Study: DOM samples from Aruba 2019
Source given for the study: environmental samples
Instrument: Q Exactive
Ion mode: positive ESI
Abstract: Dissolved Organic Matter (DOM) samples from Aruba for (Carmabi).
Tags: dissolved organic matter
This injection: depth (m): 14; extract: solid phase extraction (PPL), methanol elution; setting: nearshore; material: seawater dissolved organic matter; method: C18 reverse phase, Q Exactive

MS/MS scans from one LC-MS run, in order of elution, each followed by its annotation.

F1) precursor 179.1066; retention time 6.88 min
179.1065:1.00 <C11H15O2+ precursor>,137.0961:0.54 <C9H13O+>,161.0961:0.46 <C11H13O+>,133.1011:0.22 <C10H13+>,105.0702:0.15 <C8H9+>,119.0858:0.14 <C9H11+>,136.0882:0.09 <C9H12O+•>,121.1012:0.09 <C9H13+>,109.1016:0.09 <C8H13+>,95.0860:0.08 <C7H11+>,91.0548:0.08 <C7H7+>,93.0704:0.07 <C7H9+>,95.0495:0.07 <C6H7O+>,121.0649:0.07 <C8H9O+>,107.0859:0.07 <C8H11+>,133.0653:0.07 <C9H9O+>,81.0705:0.06 <C6H9+>,109.0650:0.06 <C7H9O+>
Interpretation: Ion formula C11H15O2+; adduct and structure open. Likely class: Organooxygen compounds.

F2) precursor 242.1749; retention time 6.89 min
181.1223:1.00 <C11H17O2+>,111.0444:0.58 <C6H7O2+>,163.1118:0.26 <C11H15O+>,100.1125:0.25 <C6H14N+>,135.1168:0.21 <C10H15+>,99.0445:0.19 <C5H7O2+>,107.0859:0.16 <C8H11+>,145.1012:0.16 <C11H13+>,151.0756:0.15,109.0653:0.12 <C7H9O+>,95.0861:0.11 <C7H11+>,224.1654:0.11 <C13H22NO2+>,207.1376:0.10 <C13H19O2+>,125.0601:0.10 <C7H9O2+>,93.0703:0.09 <C7H9+>,121.1015:0.08 <C9H13+>,225.1485:0.07 <C13H21O3+>,224.2010:0.07
Interpretation: Ion formula C13H24NO3+; adduct and structure open.

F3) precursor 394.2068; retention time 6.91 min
187.0965:1.00 <C9H15O4+>,173.0809:0.79 <C8H13O4+>,217.1070:0.58 <C10H17O5+>,155.0702:0.53 <C8H11O3+>,111.0444:0.46 <C6H7O2+>,143.0703:0.32 <C7H11O3+>,161.0808:0.29 <C7H13O4+>,115.0756:0.23 <C6H11O2+>,249.1331:0.21 <C11H21O6+>,129.0548:0.21 <C6H9O3+>,83.0497:0.14 <C5H7O+>,101.0600:0.06 <C5H9O2+>,97.0653:0.05 <C6H9O+>
Interpretation: C17H32NO9+; most likely C17H28O9 as [M+NH4]+. No structure assigned. Likely class: Carboxylic acids and derivatives.
Possible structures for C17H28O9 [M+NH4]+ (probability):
- COC(=O)CCCCC(=O)OCCOCCOC(=O)CCCCC(=O)O (in silico) (0.14)
- none of these (0.86)

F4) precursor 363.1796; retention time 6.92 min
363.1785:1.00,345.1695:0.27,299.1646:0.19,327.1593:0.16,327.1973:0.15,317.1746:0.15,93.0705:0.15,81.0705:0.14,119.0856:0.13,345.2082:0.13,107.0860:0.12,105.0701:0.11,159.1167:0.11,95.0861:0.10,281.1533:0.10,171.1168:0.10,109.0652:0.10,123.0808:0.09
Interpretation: Not annotated.

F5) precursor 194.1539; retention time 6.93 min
194.1539:1.00 <C12H20NO+ precursor>,152.1069:0.61 <C9H14NO+>,81.0704:0.14 <C6H9+>,162.1276:0.10 <C11H16N+>,177.1511:0.10 <C12H19N+•>,124.0759:0.09 <C7H10NO+>,134.0963:0.08 <C9H12N+>,110.0967:0.08 <C7H12N+>,112.0760:0.07 <C6H10NO+>,136.1120:0.07 <C9H14N+>,135.0442:0.06,126.0915:0.06 <C7H12NO+>,114.0916:0.06 <C6H12NO+>,97.0891:0.06,98.0969:0.05 <C6H12N+>,138.0911:0.04 <C8H12NO+>,148.1118:0.04 <C10H14N+>,79.0548:0.04 <C6H7+>
Interpretation: C12H20NO+; most likely C12H19NO as [M+H]+. No structure assigned.
